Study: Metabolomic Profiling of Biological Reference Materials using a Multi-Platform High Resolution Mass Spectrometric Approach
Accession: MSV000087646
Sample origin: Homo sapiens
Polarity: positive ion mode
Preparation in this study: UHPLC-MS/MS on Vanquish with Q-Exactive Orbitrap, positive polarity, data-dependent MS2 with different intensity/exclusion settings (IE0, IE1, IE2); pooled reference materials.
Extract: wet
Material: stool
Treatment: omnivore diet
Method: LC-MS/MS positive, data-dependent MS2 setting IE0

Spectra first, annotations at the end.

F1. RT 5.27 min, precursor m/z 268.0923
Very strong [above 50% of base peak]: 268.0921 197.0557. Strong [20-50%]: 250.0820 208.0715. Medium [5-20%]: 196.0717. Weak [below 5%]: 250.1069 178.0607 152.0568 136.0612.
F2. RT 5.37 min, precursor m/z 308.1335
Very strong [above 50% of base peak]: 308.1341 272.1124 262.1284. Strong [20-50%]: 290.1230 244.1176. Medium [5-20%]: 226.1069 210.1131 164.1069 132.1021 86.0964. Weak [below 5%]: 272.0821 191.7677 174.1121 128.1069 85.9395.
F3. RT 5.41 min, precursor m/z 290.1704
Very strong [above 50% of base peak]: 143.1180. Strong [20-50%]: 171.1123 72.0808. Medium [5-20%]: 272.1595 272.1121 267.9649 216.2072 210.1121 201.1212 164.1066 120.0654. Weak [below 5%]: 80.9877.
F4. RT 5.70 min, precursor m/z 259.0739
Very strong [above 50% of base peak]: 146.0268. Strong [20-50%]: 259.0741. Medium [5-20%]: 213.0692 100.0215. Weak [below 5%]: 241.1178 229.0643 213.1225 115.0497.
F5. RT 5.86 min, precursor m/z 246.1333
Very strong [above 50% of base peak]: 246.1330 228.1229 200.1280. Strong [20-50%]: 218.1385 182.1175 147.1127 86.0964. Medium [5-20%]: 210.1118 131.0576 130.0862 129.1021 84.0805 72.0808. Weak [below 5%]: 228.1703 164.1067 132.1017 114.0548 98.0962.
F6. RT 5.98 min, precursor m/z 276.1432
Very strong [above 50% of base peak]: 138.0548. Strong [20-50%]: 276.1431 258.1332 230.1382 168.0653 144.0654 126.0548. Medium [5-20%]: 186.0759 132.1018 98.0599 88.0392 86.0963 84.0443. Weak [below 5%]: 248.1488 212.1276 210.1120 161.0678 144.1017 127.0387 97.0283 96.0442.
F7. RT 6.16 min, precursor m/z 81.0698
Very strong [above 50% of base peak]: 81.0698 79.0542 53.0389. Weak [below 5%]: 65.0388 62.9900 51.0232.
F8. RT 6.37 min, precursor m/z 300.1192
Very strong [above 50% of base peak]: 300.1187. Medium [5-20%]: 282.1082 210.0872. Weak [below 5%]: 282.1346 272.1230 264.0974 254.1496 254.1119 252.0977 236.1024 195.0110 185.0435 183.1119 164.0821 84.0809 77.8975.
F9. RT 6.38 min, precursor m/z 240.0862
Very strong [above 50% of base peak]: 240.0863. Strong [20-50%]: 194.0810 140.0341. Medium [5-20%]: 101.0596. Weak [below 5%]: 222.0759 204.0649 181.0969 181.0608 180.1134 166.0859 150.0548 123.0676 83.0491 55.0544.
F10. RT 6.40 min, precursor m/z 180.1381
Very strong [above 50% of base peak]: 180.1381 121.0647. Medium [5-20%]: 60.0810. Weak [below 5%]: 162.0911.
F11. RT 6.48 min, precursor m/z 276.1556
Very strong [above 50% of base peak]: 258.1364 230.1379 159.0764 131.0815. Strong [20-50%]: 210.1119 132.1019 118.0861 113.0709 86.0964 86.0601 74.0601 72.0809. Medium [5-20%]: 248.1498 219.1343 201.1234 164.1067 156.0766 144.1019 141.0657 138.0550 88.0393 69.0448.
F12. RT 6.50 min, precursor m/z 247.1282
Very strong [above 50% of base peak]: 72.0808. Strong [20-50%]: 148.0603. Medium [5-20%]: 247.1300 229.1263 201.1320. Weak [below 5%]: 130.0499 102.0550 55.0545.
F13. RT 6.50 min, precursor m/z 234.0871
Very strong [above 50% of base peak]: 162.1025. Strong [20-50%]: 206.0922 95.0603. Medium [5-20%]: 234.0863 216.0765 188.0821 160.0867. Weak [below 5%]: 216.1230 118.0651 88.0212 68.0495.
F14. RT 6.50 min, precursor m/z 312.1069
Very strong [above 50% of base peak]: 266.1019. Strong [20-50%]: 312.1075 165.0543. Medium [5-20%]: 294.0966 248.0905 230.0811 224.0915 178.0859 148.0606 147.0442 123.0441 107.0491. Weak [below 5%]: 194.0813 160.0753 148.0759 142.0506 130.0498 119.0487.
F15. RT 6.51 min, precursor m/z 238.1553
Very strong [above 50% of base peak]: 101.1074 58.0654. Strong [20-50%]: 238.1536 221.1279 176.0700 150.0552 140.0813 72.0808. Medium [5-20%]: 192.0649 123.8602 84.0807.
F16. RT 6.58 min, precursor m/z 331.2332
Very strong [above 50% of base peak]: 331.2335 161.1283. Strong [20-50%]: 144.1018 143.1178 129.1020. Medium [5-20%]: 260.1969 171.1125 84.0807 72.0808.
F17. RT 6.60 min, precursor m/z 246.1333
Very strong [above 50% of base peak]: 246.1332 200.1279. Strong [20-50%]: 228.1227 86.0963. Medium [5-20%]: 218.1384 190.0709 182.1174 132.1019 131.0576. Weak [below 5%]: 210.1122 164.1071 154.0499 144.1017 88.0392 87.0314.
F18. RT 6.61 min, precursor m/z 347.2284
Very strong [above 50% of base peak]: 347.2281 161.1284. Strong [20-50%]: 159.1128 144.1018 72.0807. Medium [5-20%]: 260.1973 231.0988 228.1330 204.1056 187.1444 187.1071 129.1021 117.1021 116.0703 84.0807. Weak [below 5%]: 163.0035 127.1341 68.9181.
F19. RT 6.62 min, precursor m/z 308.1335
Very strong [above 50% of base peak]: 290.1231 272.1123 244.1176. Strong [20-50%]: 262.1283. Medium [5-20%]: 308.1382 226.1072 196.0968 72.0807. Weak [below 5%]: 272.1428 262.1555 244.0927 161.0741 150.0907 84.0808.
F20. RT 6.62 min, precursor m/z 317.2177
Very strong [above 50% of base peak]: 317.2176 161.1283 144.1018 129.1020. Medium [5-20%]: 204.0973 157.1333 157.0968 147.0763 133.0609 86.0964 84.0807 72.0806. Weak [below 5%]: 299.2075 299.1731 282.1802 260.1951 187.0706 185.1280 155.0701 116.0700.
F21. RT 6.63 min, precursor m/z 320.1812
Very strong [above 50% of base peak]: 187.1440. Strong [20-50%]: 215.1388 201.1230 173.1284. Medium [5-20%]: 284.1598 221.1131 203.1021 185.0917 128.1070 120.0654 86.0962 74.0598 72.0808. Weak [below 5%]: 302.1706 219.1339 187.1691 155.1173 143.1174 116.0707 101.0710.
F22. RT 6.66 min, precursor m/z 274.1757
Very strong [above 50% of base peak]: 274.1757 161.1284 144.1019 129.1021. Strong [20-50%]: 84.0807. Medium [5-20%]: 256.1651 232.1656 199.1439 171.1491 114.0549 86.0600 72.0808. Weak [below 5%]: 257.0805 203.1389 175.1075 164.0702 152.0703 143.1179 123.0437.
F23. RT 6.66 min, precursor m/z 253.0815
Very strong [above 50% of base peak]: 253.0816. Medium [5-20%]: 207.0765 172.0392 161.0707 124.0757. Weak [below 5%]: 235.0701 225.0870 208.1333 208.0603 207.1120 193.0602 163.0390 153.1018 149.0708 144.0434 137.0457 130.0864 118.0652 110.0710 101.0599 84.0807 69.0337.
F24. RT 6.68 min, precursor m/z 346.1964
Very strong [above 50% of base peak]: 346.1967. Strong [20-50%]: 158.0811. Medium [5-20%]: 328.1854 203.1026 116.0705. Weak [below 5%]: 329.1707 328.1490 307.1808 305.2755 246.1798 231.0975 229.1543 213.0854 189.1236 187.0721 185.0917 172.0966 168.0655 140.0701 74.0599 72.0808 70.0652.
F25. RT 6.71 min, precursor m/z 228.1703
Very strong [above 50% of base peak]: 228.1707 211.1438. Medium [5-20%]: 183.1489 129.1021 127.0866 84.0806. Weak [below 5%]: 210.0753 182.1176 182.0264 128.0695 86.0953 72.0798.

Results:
F1 (268.0923): Tentative composition C11H14N3O5+.
Fragment ions: 268.0921: precursor; 250.0820: C11H12N3O4+ (H2O lost); 208.0715: C9H10N3O3+ (C2H4O2 lost); 197.0557: C8H9N2O4+ (C3H5NO lost); 196.0717: C8H10N3O3+ (C3H4O2 lost)
F2 (308.1335): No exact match. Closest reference: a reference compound, CC(C)CC(NC(C=O)C(O)C(O)C(O)CO)C(=O)O ([M+H]+ 294.1547), shifted by +13.9793 (+O -H2). 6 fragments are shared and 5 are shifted. Likely C12H21NO8, observed as [M+H]+. Treat the relationship as a lead only.
Fragment ions: 308.1341: precursor; 290.1230: C12H20NO7+ (H2O lost); 272.1124: C12H18NO6+ (2 H2O lost); 262.1284: C11H20NO6+ (CH2O2 lost); 244.1176: C11H18NO5+ (CH2O2 + H2O lost); 226.1069: C11H16NO4+ (CH6O4 lost); 210.1131: C11H16NO3+ (CH6O5 lost); 174.1121: C8H16NO3+; 164.1069: C10H14NO+; 132.1021: C6H14NO2+; 128.1069: C7H14NO+; 86.0964: C5H12N+
F3 (290.1704): Likely formula C12H23N3O5 ([M+H]+, ion C12H24N3O5+).
Fragment ions: 272.1595: C12H22N3O4+ (H2O lost); 210.1121: C11H16NO3+ (CH8N2O2 lost); 171.1123: C8H15N2O2+; 164.1066: C10H14NO+; 143.1180: C7H15N2O+; 120.0654: C4H10NO3+; 72.0808: C4H10N+
Structure candidates for C12H23N3O5 [M+H]+, most likely first: Ala-Val-Thr, CC(N)C(=O)NC(C(=O)NC(C(=O)O)C(C)O)C(C)C, p=0.29; Val-Ala-Thr, CC(NC(=O)C(N)C(C)C)C(=O)NC(C(=O)O)C(C)O, p=0.06; not listed, p=0.65
F4 (259.0739): Tentative composition C10H15N2O4S+.
Fragment ions: 259.0741: precursor; 213.0692: C9H13N2O2S+ (CH2O2 lost); 146.0268: C5H8NO2S+; 100.0215: C4H6NS+
F5 (246.1333): The ion is C11H20NO5+. Likely class: Carboxylic acids and derivatives.
Fragment ions: 246.1330: precursor; 228.1229: C11H18NO4+ (H2O lost); 218.1385: C10H20NO4+ (CO lost); 210.1118: C11H16NO3+ (2 H2O lost); 200.1280: C10H18NO3+ (CH2O2 lost); 182.1175: C10H16NO2+ (CH2O2 + H2O lost); 130.0862: C6H12NO2+; 86.0964: C5H12N+; 84.0805: C5H10N+; 72.0808: C4H10N+
F6 (276.1432): The ion is C12H22NO6+.
Fragment ions: 276.1431: precursor; 258.1332: C12H20NO5+ (H2O lost); 230.1382: C11H20NO4+ (CH2O2 lost); 212.1276: C11H18NO3+ (CH2O2 + H2O lost); 186.0759: C8H12NO4+ (C4H10O2 lost); 144.1017: C7H14NO2+; 144.0654: C6H10NO3+; 138.0548: C7H8NO2+; 132.1018: C6H14NO2+; 127.0387: C6H7O3+; 126.0548: C6H8NO2+; 98.0599: C5H8NO+; 88.0392: C3H6NO2+; 86.0963: C5H12N+; 84.0443: C4H6NO+
F7 (81.0698): The ion is C6H9+.
Fragment ions: 81.0698: precursor; 53.0389: C4H5+ (C2H4 lost); 51.0232: C4H3+ (C2H6 lost)
F8 (300.1192): Likely formula C12H17N3O6 ([M+H]+, ion C12H18N3O6+).
Fragment ions: 300.1187: precursor; 282.1082: C12H16N3O5+ (H2O lost); 272.1230: C11H18N3O5+ (CO lost); 264.0974: C12H14N3O4+ (2 H2O lost); 252.0977: C11H14N3O4+ (CH4O2 lost); 236.1024: C11H14N3O3+ (CH2O2 + H2O lost); 210.0872: C9H12N3O3+ (C3H6O3 lost); 185.0435: C8H9O5+; 183.1119: C9H15N2O2+; 164.0821: C8H10N3O+; 84.0809: C5H10N+
F9 (240.0862): Likely formula C11H13NO5 ([M+H]+, ion C11H14NO5+).
Fragment ions: 240.0863: precursor; 222.0759: C11H12NO4+ (H2O lost); 194.0810: C10H12NO3+ (CH2O2 lost); 150.0548: C8H8NO2+ (C3H6O3 lost); 140.0341: C6H6NO3+; 101.0596: C5H9O2+; 55.0544: C4H7+
F10 (180.1381): The ion is C11H18NO+.
Fragment ions: 180.1381: precursor; 121.0647: C8H9O+ (C3H9N lost); 60.0810: C3H10N+
F11 (276.1556): Likely formula C11H21N3O5 ([M+H]+, ion C11H22N3O5+).
Fragment ions: 219.1343: C9H19N2O4+ (C2H3NO lost); 201.1234: C9H17N2O3+ (C2H5NO2 lost); 164.1067: C10H14NO+; 159.0764: C6H11N2O3+; 156.0766: C6H10N3O2+; 144.1019: C7H14NO2+; 141.0657: C6H9N2O2+; 138.0550: C7H8NO2+; 132.1019: C6H14NO2+; 131.0815: C5H11N2O2+; 118.0861: C5H12NO2+; 113.0709: C5H9N2O+; 88.0393: C3H6NO2+; 86.0964: C5H12N+; 86.0601: C4H8NO+; 74.0601: C3H8NO+; 72.0809: C4H10N+; 69.0448: C3H5N2+
F12 (247.1282): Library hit: Val-Glu; C10H18N2O5; [M+H]+; C(CC(NC(=O)C(N)C(C)C)C(=O)O)C(=O)O. Class: Organic acids and derivatives / Carboxylic acids and derivatives.
Fragment ions: 247.1300: precursor; 148.0603: C5H10NO4+ (C5H9NO lost); 130.0499: C5H8NO3+; 102.0550: C4H8NO2+; 72.0808: C4H10N+ valine immonium; 55.0545: C4H7+
F13 (234.0871): Likely formula C11H11N3O3 ([M+H]+, ion C11H12N3O3+). Likely class: Carboxylic acids and derivatives.
Fragment ions: 234.0863: precursor; 216.0765: C11H10N3O2+ (H2O lost); 206.0922: C10H12N3O2+ (CO lost); 188.0821: C10H10N3O+ (CH2O2 lost); 162.1025: C9H12N3+ (C2O3 lost); 160.0867: C9H10N3+ (C2H2O3 lost); 95.0603: C5H7N2+; 68.0495: C4H6N+
Structure candidates for C11H11N3O3 [M+H]+, most likely first: O=Cc1cccn1C(Cc1cnc[nH]1)C(=O)O (in silico), p=0.19; not listed, p=0.81
F14 (312.1069): Level 3: C14H17NO7 | [M+H]+ | O=C(O)CCC(NC(Cc1ccc(O)cc1)C(=O)O)C(=O)O or isomer Could also be CC(=O)OCC(NC(Cc1ccc(O)cc1)C(=O)O)C(=O)O.
Fragment ions: 312.1075: precursor; 266.1019: C13H16NO5+ (CH2O2 lost); 230.0811: C13H12NO3+ (CH6O4 lost); 165.0543: C9H9O3+; 160.0753: C10H10NO+; 148.0606: C5H10NO4+; 147.0442: C9H7O2+; 130.0498: C5H8NO3+; 123.0441: C7H7O2+; 119.0487: C8H7O+; 107.0491: C7H7O+
F15 (238.1553): The ion is C12H20N3O2+.
Fragment ions: 238.1536: precursor; 221.1279: C12H17N2O2+ (NH3 lost); 150.0552: C8H8NO2+ (C4H12N2 lost); 140.0813: C6H10N3O+ (C6H10O lost); 101.1074: C5H13N2+; 84.0807: C5H10N+; 72.0808: C4H10N+; 58.0654: C3H8N+
F16 (331.2332): Likely formula C15H30N4O4 ([M+H]+, ion C15H31N4O4+).
Fragment ions: 331.2335: precursor; 260.1969: C12H26N3O3+ (C3H5NO lost); 171.1125: C8H15N2O2+; 161.1283: C7H17N2O2+; 144.1018: C7H14NO2+; 143.1178: C7H15N2O+; 129.1020: C6H13N2O+; 84.0807: C5H10N+; 72.0808: C4H10N+
F17 (246.1333): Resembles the [M+H-H2O]+ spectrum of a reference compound (CCC(C)C(NC(=O)C(O)C(O)C(O)C(O)C=O)C(=O)O, m/z 290.1234); the precursor differs by -CO2. 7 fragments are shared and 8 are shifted. Ion formula C11H20NO5+. The formula is firmer than the structure.
Fragment ions: 246.1332: precursor; 228.1227: C11H18NO4+ (H2O lost); 218.1384: C10H20NO4+ (CO lost); 210.1122: C11H16NO3+ (2 H2O lost); 200.1279: C10H18NO3+ (CH2O2 lost); 182.1174: C10H16NO2+ (CH2O2 + H2O lost); 164.1071: C10H14NO+ (CH6O4 lost); 144.1017: C7H14NO2+; 132.1019: C6H14NO2+
F18 (347.2284): Likely formula C15H30N4O5 ([M+H]+, ion C15H31N4O5+).
Fragment ions: 347.2281: precursor; 260.1973: C12H26N3O3+ (C3H5NO2 lost); 187.1444: C9H19N2O2+; 187.1071: C8H15N2O3+; 161.1284: C7H17N2O2+; 159.1128: C7H15N2O2+; 144.1018: C7H14NO2+; 129.1021: C6H13N2O+; 117.1021: C5H13N2O+; 116.0703: C5H10NO2+; 84.0807: C5H10N+; 72.0807: C4H10N+
F19 (308.1335): Likely formula C12H21NO8 ([M+H]+, ion C12H22NO8+). Likely class: Carboxylic acids and derivatives.
Fragment ions: 290.1231: C12H20NO7+ (H2O lost); 272.1123: C12H18NO6+ (2 H2O lost); 262.1283: C11H20NO6+ (CH2O2 lost); 244.1176: C11H18NO5+ (CH2O2 + H2O lost); 226.1072: C11H16NO4+ (CH6O4 lost); 196.0968: C10H14NO3+; 72.0807: C4H10N+
Structure candidates for C12H21NO8 [M+H]+, most likely first: CC(C)CC(NC(=O)C1OC(O)C(O)C(O)C1O)C(=O)O (in silico), p=0.10; not listed, p=0.90
F20 (317.2177): Likely formula C14H28N4O4 ([M+H]+, ion C14H29N4O4+).
Fragment ions: 317.2176: precursor; 204.0973: C7H14N3O4+; 161.1283: C7H17N2O2+; 157.1333: C8H17N2O+; 157.0968: C7H13N2O2+; 147.0763: C5H11N2O3+; 144.1018: C7H14NO2+; 133.0609: C4H9N2O3+; 129.1020: C6H13N2O+; 116.0700: C5H10NO2+; 86.0964: C5H12N+; 84.0807: C5H10N+; 72.0806: C4H10N+
F21 (320.1812): Likely formula C13H25N3O6 ([M+H]+, ion C13H26N3O6+). Likely class: Polypeptides.
Fragment ions: 302.1706: C13H24N3O5+ (H2O lost); 284.1598: C13H22N3O4+ (2 H2O lost); 221.1131: C8H17N2O5+ (C5H9NO lost); 215.1388: C10H19N2O3+; 203.1021: C8H15N2O4+; 201.1230: C9H17N2O3+; 187.1440: C9H19N2O2+; 185.0917: C8H13N2O3+; 173.1284: C8H17N2O2+; 128.1070: C7H14NO+; 120.0654: C4H10NO3+; 101.0710: C4H9N2O+; 86.0962: C5H12N+; 74.0598: C3H8NO+; 72.0808: C4H10N+
Structure candidates for C13H25N3O6 [M+H]+, most likely first: Thr-Leu-Ser, CC(C)CC(NC(=O)C(N)C(C)O)C(=O)NC(CO)C(=O)O, p=0.06; Ser-Leu-Thr, CC(C)CC(NC(=O)C(N)CO)C(=O)NC(C(=O)O)C(C)O, p=0.04; not listed, p=0.90
F22 (274.1757): Likely formula C12H23N3O4 ([M+H]+, ion C12H24N3O4+). Likely class: Carboxylic acids and derivatives.
Fragment ions: 274.1757: precursor; 256.1651: C12H22N3O3+ (H2O lost); 232.1656: C10H22N3O3+ (C2H2O lost); 199.1439: C10H19N2O2+ (C2H5NO2 lost); 175.1075: C7H15N2O3+ (C5H9NO lost); 171.1491: C9H19N2O+; 161.1284: C7H17N2O2+; 144.1019: C7H14NO2+; 129.1021: C6H13N2O+; 114.0549: C5H8NO2+; 86.0600: C4H8NO+; 84.0807: C5H10N+; 72.0808: C4H10N+
F23 (253.0815): Likely formula C11H12N2O5 ([M+H]+, ion C11H13N2O5+).
Fragment ions: 253.0816: precursor; 208.0603: C10H10NO4+ (CH3NO lost); 207.0765: C10H11N2O3+ (CH2O2 lost); 193.0602: C9H9N2O3+ (C2H4O2 lost); 172.0392: C10H6NO2+ (CH7NO3 lost); 163.0390: C9H7O3+ (C2H6N2O2 lost); 161.0707: C9H9N2O+ (C2H4O4 lost); 153.1018: C8H13N2O+ (C3O4 lost); 149.0708: C8H9N2O+; 144.0434: C9H6NO+; 124.0757: C7H10NO+; 118.0652: C8H8N+; 101.0599: C5H9O2+; 84.0807: C5H10N+; 69.0337: C4H5O+
Structure candidates for C11H12N2O5 [M+H]+, most likely first: 2-[(2-aminobenzoyl)amino]butanedioic acid, Nc1ccccc1C(=O)NC(CC(=O)O)C(=O)O, p=0.10; not listed, p=0.90
F24 (346.1964): Likely formula C15H27N3O6 ([M+H]+, ion C15H28N3O6+). Likely class: Carboxylic acids and derivatives.
Fragment ions: 346.1967: precursor; 329.1707: C15H25N2O6+ (NH3 lost); 328.1854: C15H26N3O5+ (H2O lost); 231.0975: C9H15N2O5+; 229.1543: C11H21N2O3+; 203.1026: C8H15N2O4+; 189.1236: C8H17N2O3+; 185.0917: C8H13N2O3+; 172.0966: C8H14NO3+; 158.0811: C7H12NO3+; 140.0701: C7H10NO2+; 116.0705: C5H10NO2+; 72.0808: C4H10N+; 70.0652: C4H8N+
Structure candidates for C15H27N3O6 [M+H]+, most likely first: O=C(O)CCC(=O)NCCCCNCCCNC(=O)CCC(=O)O (in silico), p=0.13; not listed, p=0.87
F25 (228.1703): Likely formula C11H21N3O2 ([M+H]+, ion C11H22N3O2+).
Fragment ions: 228.1707: precursor; 211.1438: C11H19N2O2+ (NH3 lost); 183.1489: C10H19N2O+ (CH3NO lost); 182.1176: C10H16NO2+ (CH6N2 lost); 129.1021: C6H13N2O+ (C5H9NO lost); 127.0866: C6H11N2O+; 84.0806: C5H10N+; 72.0798: C4H10N+
Structure candidates for C11H21N3O2 [M+H]+, most likely first: 3-(4-aminobutyl)-6-propan-2-ylpiperazine-2,5-dione, CC(C)C1NC(=O)C(CCCCN)NC1=O (in silico), p=0.18; not listed, p=0.82
